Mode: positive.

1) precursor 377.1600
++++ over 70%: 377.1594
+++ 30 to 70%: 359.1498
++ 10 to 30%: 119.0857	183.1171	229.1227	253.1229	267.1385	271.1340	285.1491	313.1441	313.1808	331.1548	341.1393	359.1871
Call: Composition C20H25O7+; not identified further. tR 373 s.
Annotated peaks: m/z 377.1594 C20H25O7+ precursor; m/z 359.1498 C20H23O6+ (loss of H2O); m/z 341.1393 C20H21O5+ (loss of 2 H2O); m/z 331.1548 C19H23O5+ (loss of CH2O2); m/z 313.1441 C19H21O4+ (loss of CH2O2 + H2O); m/z 285.1491 C18H21O3+ (loss of C2H4O4); m/z 271.1340 C17H19O3+; m/z 267.1385 C18H19O2+; m/z 253.1229 C17H17O2+; m/z 229.1227 C15H17O2+; m/z 183.1171 C14H15+; m/z 119.0857 C9H11+

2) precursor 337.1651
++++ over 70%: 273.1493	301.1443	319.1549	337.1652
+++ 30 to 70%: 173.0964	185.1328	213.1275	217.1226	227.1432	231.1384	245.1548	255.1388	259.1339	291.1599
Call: Likely formula C18H24O6 ([M+H]+, ion C18H25O6+). tR 373 s.
Annotated peaks: m/z 337.1652 C18H25O6+ precursor; m/z 319.1549 C18H23O5+ (loss of H2O); m/z 301.1443 C18H21O4+ (loss of 2 H2O); m/z 291.1599 C17H23O4+ (loss of CH2O2); m/z 273.1493 C17H21O3+ (loss of CH2O2 + H2O); m/z 259.1339 C16H19O3+ (loss of C2H6O3); m/z 255.1388 C17H19O2+ (loss of CH6O4); m/z 245.1548 C16H21O2+ (loss of C2H4O4); m/z 231.1384 C15H19O2+; m/z 227.1432 C16H19O+; m/z 217.1226 C14H17O2+; m/z 213.1275 C15H17O+; m/z 185.1328 C14H17+; m/z 173.0964 C12H13O+

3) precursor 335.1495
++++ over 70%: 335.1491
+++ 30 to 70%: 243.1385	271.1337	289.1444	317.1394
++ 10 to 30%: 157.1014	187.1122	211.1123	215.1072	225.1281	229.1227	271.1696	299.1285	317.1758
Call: Composition C18H23O6+; not identified further. tR 373 s.
Annotated peaks: m/z 335.1491 C18H23O6+ precursor; m/z 317.1394 C18H21O5+ (loss of H2O); m/z 299.1285 C18H19O4+ (loss of 2 H2O); m/z 289.1444 C17H21O4+ (loss of CH2O2); m/z 271.1337 C17H19O3+ (loss of CH2O2 + H2O); m/z 243.1385 C16H19O2+ (loss of C2H4O4); m/z 229.1227 C15H17O2+; m/z 225.1281 C16H17O+; m/z 215.1072 C14H15O2+; m/z 211.1123 C15H15O+; m/z 187.1122 C13H15O+; m/z 157.1014 C12H13+

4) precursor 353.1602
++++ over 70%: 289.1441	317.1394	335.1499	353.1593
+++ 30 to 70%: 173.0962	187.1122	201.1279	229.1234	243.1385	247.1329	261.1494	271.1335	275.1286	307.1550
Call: Likely formula C18H24O7 ([M+H]+, ion C18H25O7+). tR 374 s.
Annotated peaks: m/z 353.1593 C18H25O7+ precursor; m/z 335.1499 C18H23O6+ (loss of H2O); m/z 317.1394 C18H21O5+ (loss of 2 H2O); m/z 307.1550 C17H23O5+ (loss of CH2O2); m/z 289.1441 C17H21O4+ (loss of CH2O2 + H2O); m/z 275.1286 C16H19O4+ (loss of C2H6O3); m/z 271.1335 C17H19O3+ (loss of CH6O4); m/z 261.1494 C16H21O3+ (loss of C2H4O4); m/z 247.1329 C15H19O3+; m/z 243.1385 C16H19O2+; m/z 229.1234 C15H17O2+; m/z 201.1279 C14H17O+; m/z 187.1122 C13H15O+; m/z 173.0962 C12H13O+

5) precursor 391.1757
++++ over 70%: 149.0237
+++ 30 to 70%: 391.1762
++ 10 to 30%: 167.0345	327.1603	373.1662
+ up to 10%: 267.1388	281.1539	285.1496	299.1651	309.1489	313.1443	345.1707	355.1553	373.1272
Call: Composition C21H27O7+; not identified further. tR 374 s.
Annotated peaks: m/z 391.1762 C21H27O7+ precursor; m/z 373.1662 C21H25O6+ (loss of H2O); m/z 355.1553 C21H23O5+ (loss of 2 H2O); m/z 345.1707 C20H25O5+ (loss of CH2O2); m/z 327.1603 C20H23O4+ (loss of CH2O2 + H2O); m/z 313.1443 C19H21O4+ (loss of C2H6O3); m/z 309.1489 C20H21O3+ (loss of CH6O4); m/z 299.1651 C19H23O3+ (loss of C2H4O4); m/z 285.1496 C18H21O3+; m/z 281.1539 C19H21O2+; m/z 267.1388 C18H19O2+; m/z 167.0345 C8H7O4+; m/z 149.0237 C8H5O3+

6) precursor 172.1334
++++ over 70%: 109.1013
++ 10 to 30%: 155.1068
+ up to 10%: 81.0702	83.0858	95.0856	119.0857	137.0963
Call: Likely formula C9H14O2 ([M+NH4]+, ion C9H18NO2+). tR 376 s.
Annotated peaks: m/z 155.1068 C9H15O2+ (loss of NH3); m/z 137.0963 C9H13O+ (loss of H2O + NH3); m/z 119.0857 C9H11+ (loss of 2 H2O + NH3); m/z 109.1013 C8H13+ (loss of CH5NO2); m/z 95.0856 C7H11+ (loss of C2H7NO2); m/z 83.0858 C6H11+ (loss of C3H7NO2); m/z 81.0702 C6H9+ (loss of C3H9NO2)

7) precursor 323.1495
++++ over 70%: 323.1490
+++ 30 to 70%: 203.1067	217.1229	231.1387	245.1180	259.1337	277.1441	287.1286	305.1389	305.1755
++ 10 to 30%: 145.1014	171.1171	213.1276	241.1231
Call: Likely formula C17H22O6 ([M+H]+, ion C17H23O6+). tR 377 s.
Annotated peaks: m/z 323.1490 C17H23O6+ precursor; m/z 305.1389 C17H21O5+ (loss of H2O); m/z 287.1286 C17H19O4+ (loss of 2 H2O); m/z 277.1441 C16H21O4+ (loss of CH2O2); m/z 259.1337 C16H19O3+ (loss of CH2O2 + H2O); m/z 245.1180 C15H17O3+ (loss of C2H6O3); m/z 241.1231 C16H17O2+ (loss of CH6O4); m/z 231.1387 C15H19O2+ (loss of C2H4O4); m/z 217.1229 C14H17O2+; m/z 213.1276 C15H17O+; m/z 203.1067 C13H15O2+; m/z 171.1171 C13H15+; m/z 145.1014 C11H13+

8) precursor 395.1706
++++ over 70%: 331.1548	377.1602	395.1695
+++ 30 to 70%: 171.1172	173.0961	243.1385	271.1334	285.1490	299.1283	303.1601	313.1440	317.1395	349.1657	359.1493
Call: Likely formula C20H26O8 ([M+H]+, ion C20H27O8+). tR 377 s.
Annotated peaks: m/z 395.1695 C20H27O8+ precursor; m/z 377.1602 C20H25O7+ (loss of H2O); m/z 359.1493 C20H23O6+ (loss of 2 H2O); m/z 349.1657 C19H25O6+ (loss of CH2O2); m/z 331.1548 C19H23O5+ (loss of CH2O2 + H2O); m/z 317.1395 C18H21O5+ (loss of C2H6O3); m/z 313.1440 C19H21O4+ (loss of CH6O4); m/z 303.1601 C18H23O4+ (loss of C2H4O4); m/z 299.1283 C18H19O4+ (loss of C2H8O4); m/z 285.1490 C18H21O3+; m/z 271.1334 C17H19O3+; m/z 243.1385 C16H19O2+; m/z 173.0961 C12H13O+; m/z 171.1172 C13H15+

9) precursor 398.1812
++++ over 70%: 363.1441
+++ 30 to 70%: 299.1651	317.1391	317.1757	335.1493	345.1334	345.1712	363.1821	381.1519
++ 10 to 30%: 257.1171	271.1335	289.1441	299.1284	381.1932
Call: Likely formula C19H24O8 ([M+NH4]+, ion C19H28NO8+). tR 378 s.
Annotated peaks: m/z 363.1441 C19H23O7+ (loss of H2O + NH3); m/z 345.1334 C19H21O6+ (loss of 2 H2O + NH3); m/z 335.1493 C18H23O6+ (loss of CH5NO2); m/z 317.1391 C18H21O5+ (loss of CH7NO3); m/z 299.1284 C18H19O4+ (loss of CH9NO4); m/z 289.1441 C17H21O4+; m/z 271.1335 C17H19O3+; m/z 257.1171 C16H17O3+

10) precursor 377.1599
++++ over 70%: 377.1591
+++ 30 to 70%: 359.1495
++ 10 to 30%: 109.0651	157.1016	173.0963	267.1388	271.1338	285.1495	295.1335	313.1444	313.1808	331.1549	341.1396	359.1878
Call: Composition C20H25O7+; not identified further. tR 379 s.
Annotated peaks: m/z 377.1591 C20H25O7+ precursor; m/z 359.1495 C20H23O6+ (loss of H2O); m/z 341.1396 C20H21O5+ (loss of 2 H2O); m/z 331.1549 C19H23O5+ (loss of CH2O2); m/z 313.1444 C19H21O4+ (loss of CH2O2 + H2O); m/z 295.1335 C19H19O3+ (loss of CH6O4); m/z 285.1495 C18H21O3+ (loss of C2H4O4); m/z 271.1338 C17H19O3+; m/z 267.1388 C18H19O2+; m/z 173.0963 C12H13O+; m/z 157.1016 C12H13+; m/z 109.0651 C7H9O+

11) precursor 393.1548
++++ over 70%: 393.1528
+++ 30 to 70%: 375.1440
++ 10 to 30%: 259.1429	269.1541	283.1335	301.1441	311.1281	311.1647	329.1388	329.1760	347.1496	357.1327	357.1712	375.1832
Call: Likely formula C20H24O8 ([M+H]+, ion C20H25O8+). tR 379 s.
Annotated peaks: m/z 393.1528 C20H25O8+ precursor; m/z 375.1440 C20H23O7+ (loss of H2O); m/z 357.1327 C20H21O6+ (loss of 2 H2O); m/z 347.1496 C19H23O6+ (loss of CH2O2); m/z 329.1388 C19H21O5+ (loss of CH2O2 + H2O); m/z 311.1281 C19H19O4+ (loss of CH6O4); m/z 301.1441 C18H21O4+ (loss of C2H4O4); m/z 283.1335 C18H19O3+; m/z 269.1541 C18H21O2+

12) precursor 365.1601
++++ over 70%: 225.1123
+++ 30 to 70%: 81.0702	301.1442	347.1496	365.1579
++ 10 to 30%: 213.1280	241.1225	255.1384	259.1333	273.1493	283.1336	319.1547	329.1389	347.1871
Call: Composition C19H25O7+; not identified further. tR 380 s.
Annotated peaks: m/z 365.1579 C19H25O7+ precursor; m/z 347.1496 C19H23O6+ (loss of H2O); m/z 329.1389 C19H21O5+ (loss of 2 H2O); m/z 319.1547 C18H23O5+ (loss of CH2O2); m/z 301.1442 C18H21O4+ (loss of CH2O2 + H2O); m/z 283.1336 C18H19O3+ (loss of CH6O4); m/z 273.1493 C17H21O3+ (loss of C2H4O4); m/z 259.1333 C16H19O3+; m/z 255.1384 C17H19O2+; m/z 241.1225 C16H17O2+; m/z 225.1123 C12H17O4+; m/z 213.1280 C15H17O+; m/z 81.0702 C6H9+

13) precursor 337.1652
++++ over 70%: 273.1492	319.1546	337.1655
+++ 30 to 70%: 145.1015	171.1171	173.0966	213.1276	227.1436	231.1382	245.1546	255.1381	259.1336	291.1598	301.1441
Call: Composition C18H25O6+; not identified further. tR 380 s.
Annotated peaks: m/z 337.1655 C18H25O6+ precursor; m/z 319.1546 C18H23O5+ (loss of H2O); m/z 301.1441 C18H21O4+ (loss of 2 H2O); m/z 291.1598 C17H23O4+ (loss of CH2O2); m/z 273.1492 C17H21O3+ (loss of CH2O2 + H2O); m/z 259.1336 C16H19O3+ (loss of C2H6O3); m/z 255.1381 C17H19O2+ (loss of CH6O4); m/z 245.1546 C16H21O2+ (loss of C2H4O4); m/z 231.1382 C15H19O2+; m/z 227.1436 C16H19O+; m/z 213.1276 C15H17O+; m/z 173.0966 C12H13O+; m/z 171.1171 C13H15+; m/z 145.1015 C11H13+

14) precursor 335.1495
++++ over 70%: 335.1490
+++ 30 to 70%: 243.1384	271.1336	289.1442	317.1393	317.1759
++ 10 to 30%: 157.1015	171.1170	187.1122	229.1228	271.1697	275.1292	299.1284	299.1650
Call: Composition C18H23O6+; not identified further. tR 380 s.
Annotated peaks: m/z 335.1490 C18H23O6+ precursor; m/z 317.1393 C18H21O5+ (loss of H2O); m/z 299.1284 C18H19O4+ (loss of 2 H2O); m/z 289.1442 C17H21O4+ (loss of CH2O2); m/z 275.1292 C16H19O4+ (loss of C2H4O2); m/z 271.1336 C17H19O3+ (loss of CH2O2 + H2O); m/z 243.1384 C16H19O2+ (loss of C2H4O4); m/z 229.1228 C15H17O2+; m/z 187.1122 C13H15O+; m/z 171.1170 C13H15+; m/z 157.1015 C12H13+

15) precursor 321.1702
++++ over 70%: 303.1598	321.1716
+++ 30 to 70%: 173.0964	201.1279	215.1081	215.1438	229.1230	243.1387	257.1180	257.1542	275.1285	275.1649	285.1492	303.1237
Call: Likely formula C18H24O5 ([M+H]+, ion C18H25O5+). tR 381 s.
Annotated peaks: m/z 321.1716 C18H25O5+ precursor; m/z 303.1598 C18H23O4+ (loss of H2O); m/z 285.1492 C18H21O3+ (loss of 2 H2O); m/z 275.1649 C17H23O3+ (loss of CH2O2); m/z 275.1285 C16H19O4+ (loss of C2H6O); m/z 257.1542 C17H21O2+ (loss of CH2O2 + H2O); m/z 257.1180 C16H17O3+ (loss of C2H8O2); m/z 243.1387 C16H19O2+ (loss of C2H6O3); m/z 229.1230 C15H17O2+ (loss of C3H8O3); m/z 215.1438 C15H19O+; m/z 201.1279 C14H17O+; m/z 173.0964 C12H13O+

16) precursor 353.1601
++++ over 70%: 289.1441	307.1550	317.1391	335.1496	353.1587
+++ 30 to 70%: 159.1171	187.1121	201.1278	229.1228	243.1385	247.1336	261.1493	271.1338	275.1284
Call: Likely formula C18H24O7 ([M+H]+, ion C18H25O7+). tR 381 s.
Annotated peaks: m/z 353.1587 C18H25O7+ precursor; m/z 335.1496 C18H23O6+ (loss of H2O); m/z 317.1391 C18H21O5+ (loss of 2 H2O); m/z 307.1550 C17H23O5+ (loss of CH2O2); m/z 289.1441 C17H21O4+ (loss of CH2O2 + H2O); m/z 275.1284 C16H19O4+ (loss of C2H6O3); m/z 271.1338 C17H19O3+ (loss of CH6O4); m/z 261.1493 C16H21O3+ (loss of C2H4O4); m/z 247.1336 C15H19O3+; m/z 243.1385 C16H19O2+; m/z 229.1228 C15H17O2+; m/z 201.1278 C14H17O+; m/z 187.1121 C13H15O+; m/z 159.1171 C12H15+

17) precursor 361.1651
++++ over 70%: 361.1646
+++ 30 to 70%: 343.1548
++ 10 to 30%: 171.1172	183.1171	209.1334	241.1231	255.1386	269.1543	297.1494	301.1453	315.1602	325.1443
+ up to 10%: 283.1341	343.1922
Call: Composition C20H25O6+; not identified further. tR 382 s.
Annotated peaks: m/z 361.1646 C20H25O6+ precursor; m/z 343.1548 C20H23O5+ (loss of H2O); m/z 325.1443 C20H21O4+ (loss of 2 H2O); m/z 315.1602 C19H23O4+ (loss of CH2O2); m/z 297.1494 C19H21O3+ (loss of CH2O2 + H2O); m/z 283.1341 C18H19O3+ (loss of C2H6O3); m/z 269.1543 C18H21O2+ (loss of C2H4O4); m/z 255.1386 C17H19O2+; m/z 241.1231 C16H17O2+; m/z 209.1334 C16H17+; m/z 183.1171 C14H15+; m/z 171.1172 C13H15+

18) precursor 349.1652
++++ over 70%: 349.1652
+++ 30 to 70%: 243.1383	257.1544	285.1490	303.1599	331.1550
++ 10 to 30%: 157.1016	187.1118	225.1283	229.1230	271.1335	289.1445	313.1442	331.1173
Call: Composition C19H25O6+; not identified further. tR 383 s.
Annotated peaks: m/z 349.1652 C19H25O6+ precursor; m/z 331.1550 C19H23O5+ (loss of H2O); m/z 313.1442 C19H21O4+ (loss of 2 H2O); m/z 303.1599 C18H23O4+ (loss of CH2O2); m/z 289.1445 C17H21O4+ (loss of C2H4O2); m/z 285.1490 C18H21O3+ (loss of CH2O2 + H2O); m/z 271.1335 C17H19O3+ (loss of C2H6O3); m/z 257.1544 C17H21O2+ (loss of C2H4O4); m/z 243.1383 C16H19O2+; m/z 229.1230 C15H17O2+; m/z 225.1283 C16H17O+; m/z 187.1118 C13H15O+; m/z 157.1016 C12H13+

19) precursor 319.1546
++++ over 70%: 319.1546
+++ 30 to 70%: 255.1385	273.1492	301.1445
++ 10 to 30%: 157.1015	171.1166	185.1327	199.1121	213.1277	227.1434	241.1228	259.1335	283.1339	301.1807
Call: Composition C18H23O5+; not identified further. tR 383 s.
Annotated peaks: m/z 319.1546 C18H23O5+ precursor; m/z 301.1445 C18H21O4+ (loss of H2O); m/z 283.1339 C18H19O3+ (loss of 2 H2O); m/z 273.1492 C17H21O3+ (loss of CH2O2); m/z 259.1335 C16H19O3+ (loss of C2H4O2); m/z 255.1385 C17H19O2+ (loss of CH2O2 + H2O); m/z 241.1228 C16H17O2+ (loss of C2H6O3); m/z 227.1434 C16H19O+ (loss of C2H4O4); m/z 213.1277 C15H17O+; m/z 199.1121 C14H15O+; m/z 185.1327 C14H17+; m/z 171.1166 C13H15+; m/z 157.1015 C12H13+

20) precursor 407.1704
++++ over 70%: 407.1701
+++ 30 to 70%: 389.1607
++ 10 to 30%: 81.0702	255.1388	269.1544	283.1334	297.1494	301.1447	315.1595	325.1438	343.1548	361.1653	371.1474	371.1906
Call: Likely formula C21H26O8 ([M+H]+, ion C21H27O8+). tR 384 s.
Annotated peaks: m/z 407.1701 C21H27O8+ precursor; m/z 389.1607 C21H25O7+ (loss of H2O); m/z 361.1653 C20H25O6+ (loss of CH2O2); m/z 343.1548 C20H23O5+ (loss of CH2O2 + H2O); m/z 325.1438 C20H21O4+ (loss of CH6O4); m/z 315.1595 C19H23O4+ (loss of C2H4O4); m/z 301.1447 C18H21O4+; m/z 297.1494 C19H21O3+; m/z 283.1334 C18H19O3+; m/z 269.1544 C18H21O2+; m/z 255.1388 C17H19O2+; m/z 81.0702 C6H9+

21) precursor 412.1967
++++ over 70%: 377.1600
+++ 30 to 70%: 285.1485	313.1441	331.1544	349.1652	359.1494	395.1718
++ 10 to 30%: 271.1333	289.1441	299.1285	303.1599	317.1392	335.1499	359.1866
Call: Likely formula C20H26O8 ([M+NH4]+, ion C20H30NO8+). tR 385 s.
Annotated peaks: m/z 395.1718 C20H27O8+ (loss of NH3); m/z 377.1600 C20H25O7+ (loss of H2O + NH3); m/z 359.1494 C20H23O6+ (loss of 2 H2O + NH3); m/z 349.1652 C19H25O6+ (loss of CH5NO2); m/z 335.1499 C18H23O6+ (loss of C2H7NO2); m/z 331.1544 C19H23O5+ (loss of CH7NO3); m/z 317.1392 C18H21O5+ (loss of C2H9NO3); m/z 313.1441 C19H21O4+ (loss of CH9NO4); m/z 303.1599 C18H23O4+; m/z 299.1285 C18H19O4+; m/z 289.1441 C17H21O4+; m/z 285.1485 C18H21O3+; m/z 271.1333 C17H19O3+

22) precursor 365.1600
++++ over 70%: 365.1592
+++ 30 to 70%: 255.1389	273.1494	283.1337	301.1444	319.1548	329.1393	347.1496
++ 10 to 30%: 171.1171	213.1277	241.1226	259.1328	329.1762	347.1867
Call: Composition C19H25O7+; not identified further. tR 386 s.
Annotated peaks: m/z 365.1592 C19H25O7+ precursor; m/z 347.1496 C19H23O6+ (loss of H2O); m/z 329.1393 C19H21O5+ (loss of 2 H2O); m/z 319.1548 C18H23O5+ (loss of CH2O2); m/z 301.1444 C18H21O4+ (loss of CH2O2 + H2O); m/z 283.1337 C18H19O3+ (loss of CH6O4); m/z 273.1494 C17H21O3+ (loss of C2H4O4); m/z 259.1328 C16H19O3+; m/z 255.1389 C17H19O2+; m/z 241.1226 C16H17O2+; m/z 213.1277 C15H17O+; m/z 171.1171 C13H15+

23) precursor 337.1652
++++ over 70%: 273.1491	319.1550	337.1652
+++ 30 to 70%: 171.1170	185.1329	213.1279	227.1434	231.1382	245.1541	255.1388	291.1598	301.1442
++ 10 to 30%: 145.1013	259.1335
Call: Composition C18H25O6+; not identified further. tR 386 s.
Annotated peaks: m/z 337.1652 C18H25O6+ precursor; m/z 319.1550 C18H23O5+ (loss of H2O); m/z 301.1442 C18H21O4+ (loss of 2 H2O); m/z 291.1598 C17H23O4+ (loss of CH2O2); m/z 273.1491 C17H21O3+ (loss of CH2O2 + H2O); m/z 259.1335 C16H19O3+ (loss of C2H6O3); m/z 255.1388 C17H19O2+ (loss of CH6O4); m/z 245.1541 C16H21O2+ (loss of C2H4O4); m/z 231.1382 C15H19O2+; m/z 227.1434 C16H19O+; m/z 213.1279 C15H17O+; m/z 185.1329 C14H17+; m/z 171.1170 C13H15+; m/z 145.1013 C11H13+

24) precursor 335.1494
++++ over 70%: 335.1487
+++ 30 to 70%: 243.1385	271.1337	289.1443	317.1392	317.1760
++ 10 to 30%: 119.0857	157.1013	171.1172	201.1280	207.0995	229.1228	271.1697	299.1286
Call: Composition C18H23O6+; not identified further. tR 387 s.
Annotated peaks: m/z 335.1487 C18H23O6+ precursor; m/z 317.1392 C18H21O5+ (loss of H2O); m/z 299.1286 C18H19O4+ (loss of 2 H2O); m/z 289.1443 C17H21O4+ (loss of CH2O2); m/z 271.1337 C17H19O3+ (loss of CH2O2 + H2O); m/z 243.1385 C16H19O2+ (loss of C2H4O4); m/z 229.1228 C15H17O2+; m/z 201.1280 C14H17O+; m/z 171.1172 C13H15+; m/z 157.1013 C12H13+; m/z 119.0857 C9H11+

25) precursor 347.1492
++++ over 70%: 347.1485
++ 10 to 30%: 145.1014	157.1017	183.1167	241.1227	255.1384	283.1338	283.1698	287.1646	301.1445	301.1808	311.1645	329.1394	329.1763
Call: Composition C19H23O6+; not identified further. tR 388 s.
Annotated peaks: m/z 347.1485 C19H23O6+ precursor; m/z 329.1394 C19H21O5+ (loss of H2O); m/z 301.1445 C18H21O4+ (loss of CH2O2); m/z 283.1338 C18H19O3+ (loss of CH2O2 + H2O); m/z 255.1384 C17H19O2+ (loss of C2H4O4); m/z 241.1227 C16H17O2+; m/z 183.1167 C14H15+; m/z 157.1017 C12H13+; m/z 145.1014 C11H13+

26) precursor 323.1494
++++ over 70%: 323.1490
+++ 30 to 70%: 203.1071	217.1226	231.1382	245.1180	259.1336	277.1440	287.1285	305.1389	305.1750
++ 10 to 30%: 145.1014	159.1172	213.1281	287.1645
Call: Composition C17H23O6+; not identified further. tR 388 s.
Annotated peaks: m/z 323.1490 C17H23O6+ precursor; m/z 305.1389 C17H21O5+ (loss of H2O); m/z 287.1285 C17H19O4+ (loss of 2 H2O); m/z 277.1440 C16H21O4+ (loss of CH2O2); m/z 259.1336 C16H19O3+ (loss of CH2O2 + H2O); m/z 245.1180 C15H17O3+ (loss of C2H6O3); m/z 231.1382 C15H19O2+ (loss of C2H4O4); m/z 217.1226 C14H17O2+; m/z 213.1281 C15H17O+; m/z 203.1071 C13H15O2+; m/z 159.1172 C12H15+; m/z 145.1014 C11H13+

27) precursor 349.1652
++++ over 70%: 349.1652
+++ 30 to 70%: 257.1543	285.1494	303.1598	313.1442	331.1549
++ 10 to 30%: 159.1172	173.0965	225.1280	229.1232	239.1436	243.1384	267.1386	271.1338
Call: Composition C19H25O6+; not identified further. tR 388 s.
Annotated peaks: m/z 349.1652 C19H25O6+ precursor; m/z 331.1549 C19H23O5+ (loss of H2O); m/z 313.1442 C19H21O4+ (loss of 2 H2O); m/z 303.1598 C18H23O4+ (loss of CH2O2); m/z 285.1494 C18H21O3+ (loss of CH2O2 + H2O); m/z 271.1338 C17H19O3+ (loss of C2H6O3); m/z 267.1386 C18H19O2+ (loss of CH6O4); m/z 257.1543 C17H21O2+ (loss of C2H4O4); m/z 243.1384 C16H19O2+; m/z 239.1436 C17H19O+; m/z 229.1232 C15H17O2+; m/z 225.1280 C16H17O+; m/z 173.0965 C12H13O+; m/z 159.1172 C12H15+

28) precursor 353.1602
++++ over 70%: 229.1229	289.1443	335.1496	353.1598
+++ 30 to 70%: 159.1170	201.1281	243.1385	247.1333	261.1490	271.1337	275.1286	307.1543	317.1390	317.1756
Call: Likely formula C18H24O7 ([M+H]+, ion C18H25O7+). tR 389 s.
Annotated peaks: m/z 353.1598 C18H25O7+ precursor; m/z 335.1496 C18H23O6+ (loss of H2O); m/z 317.1390 C18H21O5+ (loss of 2 H2O); m/z 307.1543 C17H23O5+ (loss of CH2O2); m/z 289.1443 C17H21O4+ (loss of CH2O2 + H2O); m/z 275.1286 C16H19O4+ (loss of C2H6O3); m/z 271.1337 C17H19O3+ (loss of CH6O4); m/z 261.1490 C16H21O3+ (loss of C2H4O4); m/z 247.1333 C15H19O3+; m/z 243.1385 C16H19O2+; m/z 229.1229 C15H17O2+; m/z 201.1281 C14H17O+; m/z 159.1170 C12H15+

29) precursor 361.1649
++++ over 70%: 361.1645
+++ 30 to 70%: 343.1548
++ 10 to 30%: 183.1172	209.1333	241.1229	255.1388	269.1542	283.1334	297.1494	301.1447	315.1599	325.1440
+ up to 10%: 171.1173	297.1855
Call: Composition C20H25O6+; not identified further. tR 389 s.
Annotated peaks: m/z 361.1645 C20H25O6+ precursor; m/z 343.1548 C20H23O5+ (loss of H2O); m/z 325.1440 C20H21O4+ (loss of 2 H2O); m/z 315.1599 C19H23O4+ (loss of CH2O2); m/z 301.1447 C18H21O4+ (loss of C2H4O2); m/z 297.1494 C19H21O3+ (loss of CH2O2 + H2O); m/z 283.1334 C18H19O3+ (loss of C2H6O3); m/z 269.1542 C18H21O2+ (loss of C2H4O4); m/z 255.1388 C17H19O2+; m/z 241.1229 C16H17O2+; m/z 209.1333 C16H17+; m/z 183.1172 C14H15+; m/z 171.1173 C13H15+

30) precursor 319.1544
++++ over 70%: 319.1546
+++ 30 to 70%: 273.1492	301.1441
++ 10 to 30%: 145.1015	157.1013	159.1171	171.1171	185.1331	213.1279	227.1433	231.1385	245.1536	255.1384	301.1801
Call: Composition C18H23O5+; not identified further. tR 390 s.
Annotated peaks: m/z 319.1546 C18H23O5+ precursor; m/z 301.1441 C18H21O4+ (loss of H2O); m/z 273.1492 C17H21O3+ (loss of CH2O2); m/z 255.1384 C17H19O2+ (loss of CH2O2 + H2O); m/z 245.1536 C16H21O2+ (loss of C2H2O3); m/z 231.1385 C15H19O2+ (loss of C3H4O3); m/z 227.1433 C16H19O+ (loss of C2H4O4); m/z 213.1279 C15H17O+; m/z 185.1331 C14H17+; m/z 171.1171 C13H15+; m/z 159.1171 C12H15+; m/z 157.1013 C12H13+; m/z 145.1015 C11H13+

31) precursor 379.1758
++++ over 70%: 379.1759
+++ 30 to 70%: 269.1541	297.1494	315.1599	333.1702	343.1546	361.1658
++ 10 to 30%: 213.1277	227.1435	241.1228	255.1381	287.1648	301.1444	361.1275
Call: Likely formula C20H26O7 ([M+H]+, ion C20H27O7+). tR 391 s.
Annotated peaks: m/z 379.1759 C20H27O7+ precursor; m/z 361.1658 C20H25O6+ (loss of H2O); m/z 343.1546 C20H23O5+ (loss of 2 H2O); m/z 333.1702 C19H25O5+ (loss of CH2O2); m/z 315.1599 C19H23O4+ (loss of CH2O2 + H2O); m/z 301.1444 C18H21O4+ (loss of C2H6O3); m/z 297.1494 C19H21O3+ (loss of CH6O4); m/z 287.1648 C18H23O3+ (loss of C2H4O4); m/z 269.1541 C18H21O2+; m/z 255.1381 C17H19O2+; m/z 241.1228 C16H17O2+; m/z 227.1435 C16H19O+; m/z 213.1277 C15H17O+

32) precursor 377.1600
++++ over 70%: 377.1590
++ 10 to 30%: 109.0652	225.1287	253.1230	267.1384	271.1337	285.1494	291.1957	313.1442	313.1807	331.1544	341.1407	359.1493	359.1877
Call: Composition C20H25O7+; not identified further. tR 391 s.
Annotated peaks: m/z 377.1590 C20H25O7+ precursor; m/z 359.1493 C20H23O6+ (loss of H2O); m/z 331.1544 C19H23O5+ (loss of CH2O2); m/z 313.1442 C19H21O4+ (loss of CH2O2 + H2O); m/z 285.1494 C18H21O3+ (loss of C2H4O4); m/z 271.1337 C17H19O3+; m/z 267.1384 C18H19O2+; m/z 253.1230 C17H17O2+; m/z 225.1287 C16H17O+; m/z 109.0652 C7H9O+

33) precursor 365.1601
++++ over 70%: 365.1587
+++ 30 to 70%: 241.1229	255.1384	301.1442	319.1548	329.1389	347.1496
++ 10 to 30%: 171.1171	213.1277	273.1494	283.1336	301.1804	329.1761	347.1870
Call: Likely formula C19H24O7 ([M+H]+, ion C19H25O7+). tR 392 s.
Annotated peaks: m/z 365.1587 C19H25O7+ precursor; m/z 347.1496 C19H23O6+ (loss of H2O); m/z 329.1389 C19H21O5+ (loss of 2 H2O); m/z 319.1548 C18H23O5+ (loss of CH2O2); m/z 301.1442 C18H21O4+ (loss of CH2O2 + H2O); m/z 283.1336 C18H19O3+ (loss of CH6O4); m/z 273.1494 C17H21O3+ (loss of C2H4O4); m/z 255.1384 C17H19O2+; m/z 241.1229 C16H17O2+; m/z 213.1277 C15H17O+; m/z 171.1171 C13H15+

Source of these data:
Source given for the study: environmental samples
Mass spectrometer: Q Exactive
Extract: solid phase extraction (PPL), methanol
Material: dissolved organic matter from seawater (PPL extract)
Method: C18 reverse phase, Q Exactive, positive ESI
Project: Lab ETNP 2017 and 2018
